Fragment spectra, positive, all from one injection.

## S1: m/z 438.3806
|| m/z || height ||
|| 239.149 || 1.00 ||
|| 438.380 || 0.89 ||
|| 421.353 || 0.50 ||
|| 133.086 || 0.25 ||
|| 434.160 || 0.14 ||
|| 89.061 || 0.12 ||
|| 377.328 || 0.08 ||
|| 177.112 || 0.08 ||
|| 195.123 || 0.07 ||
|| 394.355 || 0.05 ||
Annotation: Likely formula C23H48O6 ([M+NH4]+, ion C23H52NO6+). RT = 129 s.
Candidates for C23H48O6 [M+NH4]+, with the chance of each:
  2-[2-[2-[2-(2-tridecoxyethoxy)ethoxy]ethoxy]ethoxy]ethanol, CCCCCCCCCCCCCOCCOCCOCCOCCOCCO 0.20
  CCCCCCCCCCCC(C)OCCOCCOCCOCCOCCO (in silico) 0.08
  CC(C)CC(C)CCCC(C)CCOCCOCCOCCOCCOCCO 0.03
  not listed 0.69
Peak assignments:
  195.123: C8H19O5+
  239.149: C10H23O6+
  377.328: C21H45O5+ (loss of C2H7NO)
  421.353: C23H49O6+ (loss of NH3)
  438.380: C23H52NO6+ precursor

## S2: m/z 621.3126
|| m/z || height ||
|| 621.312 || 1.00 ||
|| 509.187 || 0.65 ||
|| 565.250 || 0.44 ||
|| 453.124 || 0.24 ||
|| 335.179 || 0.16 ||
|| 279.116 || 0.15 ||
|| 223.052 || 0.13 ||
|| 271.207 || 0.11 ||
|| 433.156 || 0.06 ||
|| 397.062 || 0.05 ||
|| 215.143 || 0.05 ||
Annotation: Likely formula C33H50O7P2 ([M+H]+, ion C33H51O7P2+). RT = 286 s.
Candidates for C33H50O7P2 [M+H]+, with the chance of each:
  CC(C)(C)c1ccc(OP2OCC3(CO2)COP(=O)(Oc2ccc(C(C)(C)C)cc2C(C)(C)C)OC3)c(C(C)(C)C)c1 0.30
  CC(C)(C)c1ccc(OP2(=O)OCC3(CO2)COP(=O)(c2ccc(C(C)(C)C)cc2C(C)(C)C)OC3)c(C(C)(C)C)c1 (in silico) 0.04
  not listed 0.66
Peak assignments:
  215.143: C15H19O+
  223.052: C11H12O3P+
  271.207: C19H27O+
  397.062: C17H19O7P2+
  433.156: C19H31O7P2+
  453.124: C21H27O7P2+
  509.187: C25H35O7P2+
  565.250: C29H43O7P2+ (loss of C4H8)
  621.312: C33H51O7P2+ precursor

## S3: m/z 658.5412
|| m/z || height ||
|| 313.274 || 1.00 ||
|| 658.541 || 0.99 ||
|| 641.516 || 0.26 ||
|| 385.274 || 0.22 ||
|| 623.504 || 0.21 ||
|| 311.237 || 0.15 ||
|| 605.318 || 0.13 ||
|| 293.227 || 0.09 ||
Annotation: [M+NH4]+ of DG 16:0_22:6, C41H68O5 (rule-based lipid annotation). RT = 444 s.
Peak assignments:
  293.227: C22H29+
  311.237: C22H31O+
  313.274: C19H37O3+
  385.274: C25H37O3+
  623.504: C41H67O4+ (loss of H2O + NH3)
  641.516: C41H69O5+ (loss of NH3)
  658.541: C41H72NO5+ precursor

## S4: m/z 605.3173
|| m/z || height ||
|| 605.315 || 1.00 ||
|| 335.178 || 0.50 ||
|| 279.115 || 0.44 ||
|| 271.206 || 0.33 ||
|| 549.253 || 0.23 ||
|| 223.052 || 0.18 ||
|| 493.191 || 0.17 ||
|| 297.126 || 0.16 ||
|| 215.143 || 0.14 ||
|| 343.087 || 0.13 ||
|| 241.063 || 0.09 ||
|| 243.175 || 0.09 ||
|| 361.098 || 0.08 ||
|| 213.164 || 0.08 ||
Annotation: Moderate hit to Bis (2,4-di-tert-butylphenyl) pentaerythritol diphosphite, CC(C)(C)c1ccc(OP2OCC3(CO2)COP(Oc2ccc(C(C)(C)C)cc2C(C)(C)C)OC3)c(C(C)(C)C)c1; C33H50O6P2 as [M+H]+. The formula is firmer than the structure. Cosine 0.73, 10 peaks. RT = 433 s.
Peak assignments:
  213.164: C16H21+
  215.143: C15H19O+
  223.052: C11H12O3P+
  243.175: C17H23O+
  271.206: C19H27O+
  279.115: C15H20O3P+
  605.315: C33H51O6P2+ precursor

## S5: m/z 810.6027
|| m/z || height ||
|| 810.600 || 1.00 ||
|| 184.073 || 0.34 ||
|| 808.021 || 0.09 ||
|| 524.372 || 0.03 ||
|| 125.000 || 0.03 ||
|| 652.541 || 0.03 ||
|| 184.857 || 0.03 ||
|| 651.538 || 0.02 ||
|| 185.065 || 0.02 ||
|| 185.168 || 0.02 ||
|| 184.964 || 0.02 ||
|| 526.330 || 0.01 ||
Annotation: Fragments are those of a phosphatidylcholine. Mass fits PC 38:4, C46H84NO8P, as [M+H]+. RT = 406 s.
Peak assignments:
  125.000: C2H6O4P+
  184.073: C5H15NO4P+
  524.372: C26H55NO7P+
  526.330: C28H49NO6P+
  651.538: C43H71O4+
  652.541: C39H75NO4P+
  810.600: C46H85NO8P+ precursor

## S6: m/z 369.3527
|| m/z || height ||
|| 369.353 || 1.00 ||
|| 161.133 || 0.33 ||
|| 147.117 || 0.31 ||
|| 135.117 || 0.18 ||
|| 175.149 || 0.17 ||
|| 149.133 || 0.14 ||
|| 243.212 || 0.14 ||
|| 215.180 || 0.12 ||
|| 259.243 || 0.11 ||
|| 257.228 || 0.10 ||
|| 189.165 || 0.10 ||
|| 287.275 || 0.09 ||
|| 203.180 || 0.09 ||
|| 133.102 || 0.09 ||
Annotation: Composition C27H45+; not identified further. RT = 662 s.
Peak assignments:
  133.102: C10H13+
  135.117: C10H15+
  147.117: C11H15+
  149.133: C11H17+
  161.133: C12H17+
  175.149: C13H19+
  189.165: C14H21+
  203.180: C15H23+
  215.180: C16H23+
  243.212: C18H27+
  257.228: C19H29+
  259.243: C19H31+
  287.275: C21H35+ (loss of C6H10)
  369.353: C27H45+ precursor

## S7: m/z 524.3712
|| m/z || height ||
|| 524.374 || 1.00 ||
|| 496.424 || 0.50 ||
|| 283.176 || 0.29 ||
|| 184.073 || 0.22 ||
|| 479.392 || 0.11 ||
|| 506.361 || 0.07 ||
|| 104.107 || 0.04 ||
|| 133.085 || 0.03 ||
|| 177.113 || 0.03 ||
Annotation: lysophosphatidylcholine; LPC 18:0; C26H54NO7P; [M+H]+. RT = 144 s.
Peak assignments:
  104.107: C5H14NO+
  184.073: C5H15NO4P+
  506.361: C26H53NO6P+ (loss of H2O)
  524.374: C26H55NO7P+ precursor

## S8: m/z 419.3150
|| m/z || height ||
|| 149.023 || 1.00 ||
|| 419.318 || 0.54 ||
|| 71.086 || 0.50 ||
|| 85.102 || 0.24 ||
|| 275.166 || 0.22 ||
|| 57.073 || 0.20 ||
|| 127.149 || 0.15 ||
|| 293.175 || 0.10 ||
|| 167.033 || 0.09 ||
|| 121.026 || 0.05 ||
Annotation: Composition C26H43O4+; not identified further. RT = 277 s.
Peak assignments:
  71.086: C5H11+
  85.102: C6H13+
  127.149: C9H19+
  149.023: C8H5O3+
  275.166: C17H23O3+
  293.175: C17H25O4+
  419.318: C26H43O4+ precursor

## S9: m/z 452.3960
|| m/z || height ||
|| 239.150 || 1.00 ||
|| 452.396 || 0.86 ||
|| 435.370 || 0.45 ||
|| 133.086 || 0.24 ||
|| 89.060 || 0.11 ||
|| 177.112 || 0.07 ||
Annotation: Likely formula C24H50O6 ([M+NH4]+, ion C24H54NO6+). RT = 151 s.
Candidates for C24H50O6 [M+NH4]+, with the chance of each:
  CCCCCCCCCCCCCCOCCOCCOCCOCCOCCO 0.43
  CCCCCCCCCCCCC(C)OCCOCCOCCOCCOCCO (in silico) 0.05
  not listed 0.52
Peak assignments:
  239.150: C10H23O6+
  435.370: C24H51O6+ (loss of NH3)
  452.396: C24H54NO6+ precursor

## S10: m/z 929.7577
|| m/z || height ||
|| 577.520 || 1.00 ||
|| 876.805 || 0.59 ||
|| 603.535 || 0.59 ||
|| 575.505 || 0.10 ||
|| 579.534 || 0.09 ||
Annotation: Tentative composition C59H102NaO6+. RT = 632 s

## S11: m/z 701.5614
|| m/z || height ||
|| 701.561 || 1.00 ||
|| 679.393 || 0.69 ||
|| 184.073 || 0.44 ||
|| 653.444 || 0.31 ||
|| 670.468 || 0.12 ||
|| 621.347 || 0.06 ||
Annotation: Lipid: SM 34:2;O2 (C39H77N2O6P, [M+H]+). RT = 319 s.
Peak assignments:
  184.073: C5H15NO4P+
  701.561: C39H78N2O6P+ precursor

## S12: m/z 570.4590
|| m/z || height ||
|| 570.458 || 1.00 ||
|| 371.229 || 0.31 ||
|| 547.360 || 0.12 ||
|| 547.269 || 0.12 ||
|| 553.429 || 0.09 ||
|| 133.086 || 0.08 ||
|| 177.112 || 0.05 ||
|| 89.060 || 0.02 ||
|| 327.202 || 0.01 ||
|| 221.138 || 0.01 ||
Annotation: Likely formula C29H60O9 ([M+NH4]+, ion C29H64NO9+). RT = 122 s.
Candidates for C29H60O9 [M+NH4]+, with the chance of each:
  CCCCCCCCCCCC(C)OCCOCCOCCOCCOCCOCCOCCOCCO 0.23
  CCCCCCCCCCCCCOCCOCCOCCOCCOCCOCCOCCOCCO 0.06
  CCCCCCC(CCCCCC)OCCOCCOCCOCCOCCOCCOCCOCCO (in silico) 0.03
  not listed 0.68
Peak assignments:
  89.060: C4H9O2+
  133.086: C6H13O3+
  177.112: C8H17O4+
  221.138: C10H21O5+
  327.202: C14H31O8+
  371.229: C16H35O9+
  553.429: C29H61O9+ (loss of NH3)
  570.458: C29H64NO9+ precursor

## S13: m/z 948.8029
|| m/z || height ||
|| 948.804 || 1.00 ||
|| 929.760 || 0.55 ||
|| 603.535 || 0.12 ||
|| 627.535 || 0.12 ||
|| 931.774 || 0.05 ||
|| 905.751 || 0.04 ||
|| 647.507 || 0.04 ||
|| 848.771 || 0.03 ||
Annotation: Lipid: TG 58:8 (C61H102O6, [M+NH4]+). Sum composition; the individual chains are not resolved. RT = 620 s.
Peak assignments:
  603.535: C39H71O4+
  627.535: C41H71O4+
  647.507: C43H67O4+
  931.774: C61H103O6+ (loss of NH3)
  948.804: C61H106NO6+ precursor

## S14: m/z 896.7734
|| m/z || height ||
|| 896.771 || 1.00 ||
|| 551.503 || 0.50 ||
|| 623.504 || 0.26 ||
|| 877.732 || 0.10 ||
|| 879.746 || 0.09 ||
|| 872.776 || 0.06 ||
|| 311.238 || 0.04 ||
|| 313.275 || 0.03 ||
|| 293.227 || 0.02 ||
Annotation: Lipid: TG 54:6 (C57H98O6, [M+NH4]+). RT = 613 s.
Peak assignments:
  293.227: C22H29+
  311.238: C22H31O+
  313.275: C19H37O3+
  551.503: C35H67O4+
  623.504: C41H67O4+
  879.746: C57H99O6+ (loss of NH3)
  896.771: C57H102NO6+ precursor

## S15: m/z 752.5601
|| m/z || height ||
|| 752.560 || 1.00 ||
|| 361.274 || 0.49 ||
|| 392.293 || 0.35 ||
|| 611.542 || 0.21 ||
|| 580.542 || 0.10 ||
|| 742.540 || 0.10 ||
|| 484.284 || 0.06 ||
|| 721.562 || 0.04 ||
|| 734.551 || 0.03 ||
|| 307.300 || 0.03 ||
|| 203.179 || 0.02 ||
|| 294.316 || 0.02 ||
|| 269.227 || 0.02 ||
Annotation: Composition C43H79NO7P+; not identified further. RT = 436 s.
Peak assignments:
  203.179: C15H23+
  269.227: C20H29+
  294.316: C20H40N+
  307.300: C21H39O+
  361.274: C23H37O3+
  484.284: C25H43NO6P+
  611.542: C41H71O3+
  734.551: C43H77NO6P+ (loss of H2O)
  752.560: C43H79NO7P+ precursor

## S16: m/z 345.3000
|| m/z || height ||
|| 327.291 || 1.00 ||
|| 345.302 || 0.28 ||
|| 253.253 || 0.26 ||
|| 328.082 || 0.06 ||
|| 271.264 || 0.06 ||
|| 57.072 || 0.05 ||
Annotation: Composition C20H41O4+; not identified further. RT = 194 s.
Peak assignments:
  253.253: C17H33O+ (loss of C3H8O3)
  271.264: C17H35O2+ (loss of C3H6O2)
  327.291: C20H39O3+ (loss of H2O)
  345.302: C20H41O4+ precursor

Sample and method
Sample origin: Mus musculus
Sample: time: 1 year old; genotype: wild type; material: retinal tissue
Title: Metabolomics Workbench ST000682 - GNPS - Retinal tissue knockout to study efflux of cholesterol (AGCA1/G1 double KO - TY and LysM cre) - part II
Keywords: Metabolomics Workbench, ST000682, MS analysis
